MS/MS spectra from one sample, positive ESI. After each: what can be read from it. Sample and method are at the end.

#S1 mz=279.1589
81.070 35 C6H9+
93.070 37 C7H9+
95.086 35 C7H11+
105.070 38 C8H9+
107.050 25 C7H7O+
107.086 45 C8H11+
109.065 24 C7H9O+
109.101 38 C8H13+
119.086 36 C9H11+
121.101 61
125.060 27 C7H9O2+
131.086 31
133.101 32
145.101 35
147.117 26
159.117 33
163.076 25 C10H11O2+
171.117 27 C13H15+
173.132 82 C13H17+
187.149 36 C14H19+ (loss of C2H4O4)
189.127 26 C13H17O+ (loss of C3H6O3)
197.132 37 C15H17+ (loss of CH6O4)
215.143 61 C15H19O+ (loss of CH2O2 + H2O)
217.122 41 C14H17O2+ (loss of C2H6O2)
219.138 28 C14H19O2+ (loss of C2H4O2)
233.154 85 C15H21O2+ (loss of CH2O2)
263.127 24 C15H19O4+ (loss of CH4)
279.159 100 C16H23O4+ precursor
Identity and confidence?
C16H23O4+; most likely C16H22O4 as [M+H]+. No structure assigned. Confidence 0.95. It comes off at 4.5 min.

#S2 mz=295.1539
74.097 28
93.070 14 C7H9+
95.086 17 C7H11+
105.070 13 C8H9+
107.086 16 C8H11+
119.086 18 C9H11+
121.101 22
131.085 13
145.101 20
147.081 13
157.101 16 C12H13+
171.117 23 C13H15+
175.076 19 C11H11O2+
185.133 17 C14H17+
189.127 20 C13H17O+
195.117 21 C15H15+
197.133 13 C15H17+ (loss of CH6O5)
203.143 38 C14H19O+ (loss of C2H4O4)
213.127 18 C15H17O+ (loss of CH6O4)
215.143 14 C15H19O+ (loss of CH4O4)
231.138 100 C15H19O2+ (loss of CH2O2 + H2O)
232.142 17
233.154 49 C15H21O2+ (loss of CH2O3)
249.147 25
251.181 25
255.031 14
273.041 17
277.143 59 C16H21O4+ (loss of H2O)
What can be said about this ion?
Ion formula C16H23O5+; adduct and structure open. Another ion of the same compound would help confirm this. Confidence 0.97. It comes off at 4.5 min.

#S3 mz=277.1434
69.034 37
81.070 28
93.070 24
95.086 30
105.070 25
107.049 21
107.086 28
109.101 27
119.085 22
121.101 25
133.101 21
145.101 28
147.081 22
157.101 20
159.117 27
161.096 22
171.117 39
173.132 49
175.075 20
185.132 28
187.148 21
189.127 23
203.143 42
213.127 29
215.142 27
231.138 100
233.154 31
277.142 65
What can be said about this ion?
Not annotated. It comes off at 4.6 min.

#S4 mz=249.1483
81.070 46 C6H9+
85.065 63 C5H9O+
93.070 68 C7H9+
95.086 75 C7H11+
105.070 61 C8H9+
107.086 100 C8H11+
109.101 40 C8H13+
111.081 34 C7H11O+
119.086 65 C9H11+
121.101 75
131.085 50
133.101 60
135.080 42 C9H11O+
145.101 62
147.080 36
147.117 50
149.096 39
159.117 68
161.096 41 C11H13O+ (loss of C4H8O2)
161.133 44 C12H17+ (loss of C3H4O3)
173.132 36 C13H17+ (loss of C2H4O3)
175.112 55 C12H15O+ (loss of C3H6O2)
187.112 37 C13H15O+ (loss of C2H6O2)
203.143 56 C14H19O+ (loss of CH2O2)
205.123 38 C13H17O2+ (loss of C2H4O)
231.138 46 C15H19O2+ (loss of H2O)
233.154 49
249.148 88 C15H21O3+ precursor
What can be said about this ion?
Ion formula C15H21O3+; adduct and structure open. Confidence 1.00. It comes off at 4.6 min.

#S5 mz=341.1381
74.097 53
137.060 100 C8H9O2+
138.063 10
151.075 8 C9H11O2+
175.075 21 C11H11O2+
187.075 36 C12H11O2+
189.091 16 C12H13O2+
211.075 16 C14H11O2+
217.086 13 C13H13O3+
231.080 13 C17H11O+
239.070 18 C15H11O3+
240.077 10
248.083 12 C17H12O2+•
255.065 12 C15H11O4+ (loss of C5H10O)
256.072 12
263.106 22
270.088 33
271.095 44
272.099 8
276.077 11
277.085 7
279.102 12 C18H15O3+ (loss of C2H6O2)
283.096 15 C17H15O4+ (loss of C3H6O)
291.101 58
292.106 17
296.104 8
308.104 10
323.127 20
What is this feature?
Ion formula C20H21O5+; adduct and structure open. May be an in-source fragment. Confidence 1.00. It comes off at 4.6 min.

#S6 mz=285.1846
69.070 16 C5H9+
74.097 17
81.070 31 C6H9+
95.086 36 C7H11+
109.101 17 C8H13+
149.096 19
159.080 31 C11H11O+
173.060 18 C11H9O2+
185.096 18 C13H13O+
187.075 33 C12H11O2+ (loss of C7H14)
187.111 21 C13H15O+ (loss of C6H10O)
197.096 19 C14H13O+ (loss of C5H12O)
197.132 16 C15H17+ (loss of C4H8O2)
199.111 23 C14H15O+ (loss of C5H10O)
201.127 47 C14H17O+ (loss of C5H8O)
203.106 30 C13H15O2+ (loss of C6H10)
213.127 19 C15H17O+ (loss of C4H8O)
215.106 31 C14H15O2+ (loss of C5H10)
215.143 22 C15H19O+ (loss of C4H6O)
225.127 100 C16H17O+ (loss of C3H8O)
226.130 20
227.143 18 C16H19O+ (loss of C3H6O)
229.122 49 C15H17O2+ (loss of C4H8)
241.158 30
243.138 64 C16H19O2+ (loss of C3H6)
257.190 31 C18H25O+ (loss of CO)
267.174 29
285.184 59 C19H25O2+ precursor
What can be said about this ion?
Ion formula C19H25O2+; adduct and structure open. Confidence 1.00. It comes off at 4.6 min.

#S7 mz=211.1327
69.070 6 C5H9+
71.050 19 C4H7O+
81.070 5 C6H9+
95.086 9 C7H11+
107.086 8 C8H11+
111.044 22 C6H7O2+
113.060 5 C6H9O2+ (loss of C6H10O)
123.080 100 C8H11O+ (loss of C4H8O2)
123.116 4 C9H15+ (loss of C3H4O3)
124.084 9
125.096 16 C8H13O+ (loss of C4H6O2)
141.091 7 C8H13O2+ (loss of C4H6O)
151.111 14 C10H15O+ (loss of C2H4O2)
153.091 82 C9H13O2+ (loss of C3H6O)
154.094 10
155.085 5
165.127 11 C11H17O+ (loss of CH2O2)
169.101 6
171.117 10
193.122 7 C12H17O2+ (loss of H2O)
193.157 4
211.132 79 C12H19O3+ precursor
Identity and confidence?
Ion formula C12H19O3+; adduct and structure open. Confidence 1.00. It comes off at 4.6 min.

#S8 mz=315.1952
74.097 17
81.070 11 C6H9+
93.070 11 C7H9+
95.086 16 C7H11+
107.086 15 C8H11+
109.101 29 C8H13+
119.086 11 C9H11+
121.065 16 C8H9O+
121.101 11
131.085 11
133.101 24
145.101 24
147.080 42
149.060 13 C9H9O2+
149.096 18
157.101 9 C12H13+
161.096 16 C11H13O+
163.112 100 C11H15O+
164.115 11
171.117 9 C13H15+
173.096 10 C12H13O+
187.112 23 C13H15O+
211.148 11 C16H19+
213.127 9 C15H17O+
251.178 9
269.189 33
271.168 17
315.195 56 C20H27O3+ precursor
What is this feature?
Ion formula C20H27O3+; adduct and structure open. Confidence 1.00. It comes off at 4.6 min.

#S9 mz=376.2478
57.070 12 C4H9+
58.066 21 C3H8N+
60.045 18 C2H6NO+
74.097 100 C4H12N+
93.070 12 C7H9+
95.086 16 C7H11+
100.076 12 C5H10NO+
107.086 20 C8H11+
109.101 25 C8H13+
119.086 20 C9H11+
121.101 27
123.117 13 C9H15+
125.096 22 C8H13O+
133.101 14
135.080 19 C9H11O+
145.101 21
147.117 48
149.096 77
163.112 13 C11H15O+
197.133 13 C15H17+
211.148 20 C16H19+
253.194 37
271.205 65
272.208 13
299.200 41 C20H27O2+ (loss of C2H7NO2)
317.209 18
358.237 22
376.249 56 C22H34NO4+ precursor
Annotation?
Ion formula C22H34NO4+; adduct and structure open. Confidence 0.99. It comes off at 4.6 min.

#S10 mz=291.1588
95.086 32 C7H11+
105.070 35 C8H9+
107.049 30 C7H7O+
107.086 35 C8H11+
121.101 32
123.044 34 C7H7O2+
135.081 29 C9H11O+
145.101 29
153.091 38 C9H13O2+
159.117 52
163.075 30 C10H11O2+
171.117 30 C13H15+
175.112 35 C12H15O+
185.132 31 C14H17+
187.111 30 C13H15O+
199.148 46 C15H19+ (loss of C2H4O4)
203.085 32
217.159 34 C15H21O+ (loss of C2H2O3)
227.143 94 C16H19O+ (loss of CH2O2 + H2O)
229.159 39 C16H21O+ (loss of CH2O3)
231.080 57
245.153 95 C16H21O2+ (loss of CH2O2)
248.083 67
259.075 29
263.106 55
273.147 33
276.078 61
291.157 100 C17H23O4+ precursor
What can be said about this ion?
Ion formula C17H23O4+; adduct and structure open. Confidence 0.99. It comes off at 4.6 min.

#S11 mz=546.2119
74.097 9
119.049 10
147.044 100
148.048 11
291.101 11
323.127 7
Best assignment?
Not annotated. It comes off at 4.6 min.

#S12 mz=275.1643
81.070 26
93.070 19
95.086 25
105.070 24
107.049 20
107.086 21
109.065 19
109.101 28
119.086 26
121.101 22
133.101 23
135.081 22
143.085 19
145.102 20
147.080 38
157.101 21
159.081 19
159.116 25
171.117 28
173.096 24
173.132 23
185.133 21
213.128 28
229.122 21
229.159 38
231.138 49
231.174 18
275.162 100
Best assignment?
Unknown. It comes off at 4.7 min.

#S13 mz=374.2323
58.066 21 C3H8N+
60.045 18 C2H6NO+
74.097 47 C4H12N+
81.070 12 C6H9+
95.086 15 C7H11+
107.086 13 C8H11+
109.101 18 C8H13+
119.086 11 C9H11+
121.101 16
131.085 12
133.101 15
145.101 15
147.080 100
147.117 17
149.096 38
189.127 19 C13H17O+
211.148 12 C16H19+
251.179 15 C19H23+
253.195 27 C19H25+
269.186 13
271.205 23
299.200 24
310.217 14 C21H28NO+ (loss of CH2O2 + H2O)
314.212 23 C20H28NO2+ (loss of C2H4O2)
315.193 33
317.210 13
356.223 14 C22H30NO3+ (loss of H2O)
374.232 14 C22H32NO4+ precursor
What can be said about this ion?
C22H32NO4+; most likely C22H31NO4 as [M+H]+. No structure assigned. Confidence 0.93. It comes off at 4.7 min.

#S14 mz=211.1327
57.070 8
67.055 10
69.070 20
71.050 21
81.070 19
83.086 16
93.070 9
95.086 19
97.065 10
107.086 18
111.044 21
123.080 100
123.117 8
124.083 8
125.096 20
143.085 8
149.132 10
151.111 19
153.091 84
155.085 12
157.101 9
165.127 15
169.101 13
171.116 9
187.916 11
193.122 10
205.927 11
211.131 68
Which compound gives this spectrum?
No confident match or formula. It comes off at 4.7 min.

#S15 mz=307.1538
74.097 30
81.070 26 C6H9+
93.070 21 C7H9+
95.086 26 C7H11+
105.070 27 C8H9+
107.086 32 C8H11+
119.086 26 C9H11+
121.101 34
123.080 22 C8H11O+
131.086 21
133.101 21
145.101 23
157.101 26 C12H13+
159.117 28
173.133 64 C13H17+
187.148 23 C14H19+
197.132 54 C15H17+
199.148 20 C15H19+
202.135 26 C14H18O+•
215.143 100 C15H19O+ (loss of C2H4O4)
217.159 95 C15H21O+ (loss of C2H2O4)
219.138 43 C14H19O2+ (loss of C3H4O3)
233.154 24 C15H21O2+ (loss of C2H2O3)
243.137 26
261.147 28
261.184 21
281.081 83
296.104 31
What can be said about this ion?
C17H23O5+; most likely C17H22O5 as [M+H]+. No structure assigned. Confidence 0.92. It comes off at 4.7 min.
Chance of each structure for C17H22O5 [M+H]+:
- Tenulin, CC1CC2OC(=O)C3(C)C2C(OC3(C)O)C2(C)C(=O)C=CC12: 24%
- CC1CCC23C4C(=O)OC2(C1)OC1OC(=O)C4C1(C)C3(C)C: 8%
- CC12C(=O)OC3CC4C(=O)CCCC4C4(CCC1(O)OC4)C32: 5%
- none of these: 63%

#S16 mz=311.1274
266.093 2
267.101 7 C17H15O3+ (loss of C2H4O)
281.081 54 C17H13O4+ (loss of C2H6)
282.084 12
295.097 5 C18H15O4+ (loss of CH4)
296.104 21 C18H16O4+•
297.107 4
311.127 100 C19H19O4+ precursor
What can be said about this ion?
C19H19O4+; most likely C19H18O4 as [M+H]+. No structure assigned. Confidence 0.99. It comes off at 4.7 min.

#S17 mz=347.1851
74.097 16
81.070 9 C6H9+
95.086 11 C7H11+
105.070 10 C8H9+
107.086 26 C8H11+
119.086 11 C9H11+
121.101 11
145.101 13
159.080 20 C11H11O+
159.117 14
161.060 18 C10H9O2+
167.107 13 C10H15O2+
187.111 11 C13H15O+
201.091 100 C13H13O2+
202.094 17
213.091 12 C14H13O2+
219.101 14 C13H15O3+
227.106 17 C15H15O2+
227.143 10 C16H19O+
239.179 10 C18H23+
257.190 16 C18H25O+ (loss of C2H2O4)
267.173 12
283.169 19 C19H23O2+ (loss of CH2O2 + H2O)
285.184 28
303.195 16 C19H27O3+ (loss of CO2)
329.174 42 C20H25O4+ (loss of H2O)
331.190 19
347.186 22 C20H27O5+ precursor
Identity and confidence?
Ion formula C20H27O5+; adduct and structure open. Confidence 0.99. It comes off at 4.7 min.

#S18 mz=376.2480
60.045 13
74.097 29
81.070 10 C6H9+
95.086 9 C7H11+
107.086 28 C8H11+
109.101 10 C8H13+
121.101 8
123.117 10 C9H15+
125.096 10 C8H13O+
133.101 52
147.117 9
149.096 27
153.091 9 C9H13O2+
155.085 23 C12H11+
159.117 20
171.117 9 C13H15+
173.132 10 C13H17+
189.127 9 C13H17O+
197.132 17 C15H17+
211.148 50 C16H19+
212.151 9
253.195 100 C19H25+
254.198 23
271.205 12
299.200 19 C20H27O2+ (loss of C2H7NO2)
316.227 13 C20H30NO2+ (loss of C2H4O2)
317.207 9
376.248 83 C22H34NO4+ precursor
Best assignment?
Ion formula C22H34NO4+; adduct and structure open. Confidence 1.00. It comes off at 4.7 min.

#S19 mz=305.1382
74.097 17
81.070 14 C6H9+
93.070 14 C7H9+
95.086 16 C7H11+
105.070 15 C8H9+
107.086 28 C8H11+
119.086 18 C9H11+
121.101 24
133.101 16
139.039 14 C7H7O3+
157.101 15 C12H13+
159.117 21
171.117 17 C13H15+
173.132 28 C13H17+
177.055 100 C10H9O3+
189.055 21 C11H9O3+
197.132 23 C15H17+
203.070 28 C12H11O3+
215.143 43 C15H19O+ (loss of C2H2O4)
217.159 34 C15H21O+ (loss of C2O4)
219.137 15 C14H19O2+ (loss of C3H2O3)
243.138 20 C16H19O2+ (loss of CH2O3)
243.174 14
259.133 26 C16H19O3+ (loss of CH2O2)
261.148 20 C16H21O3+ (loss of CO2)
261.184 15
289.108 24 C16H17O5+ (loss of CH4)
305.138 89 C17H21O5+ precursor
What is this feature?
Ion formula C17H21O5+; adduct and structure open. Confidence 0.99. It comes off at 4.7 min.

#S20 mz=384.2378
57.071 9 C4H9+
74.097 100
75.100 5
95.086 5 C7H11+
107.086 7 C8H11+
133.101 6
159.080 6 C11H11O+
285.185 4 C19H25O2+ (loss of CH9NO4)
303.196 7 C19H27O3+ (loss of CH7NO3)
Best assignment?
Ion formula C20H34NO6+; adduct and structure open. Confidence 0.98. It comes off at 4.7 min.

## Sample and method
Source given for the study: environmental samples
Mass spectrometer: Q Exactive HF
Study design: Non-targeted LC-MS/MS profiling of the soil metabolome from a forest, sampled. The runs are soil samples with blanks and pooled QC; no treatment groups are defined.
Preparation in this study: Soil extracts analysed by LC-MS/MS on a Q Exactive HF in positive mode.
Sample: material: forest soil; setting: forest; method: positive mode LC-MS/MS, Q Exactive HF
Title: Tuebingen Forest Soil Meta-Metabolome
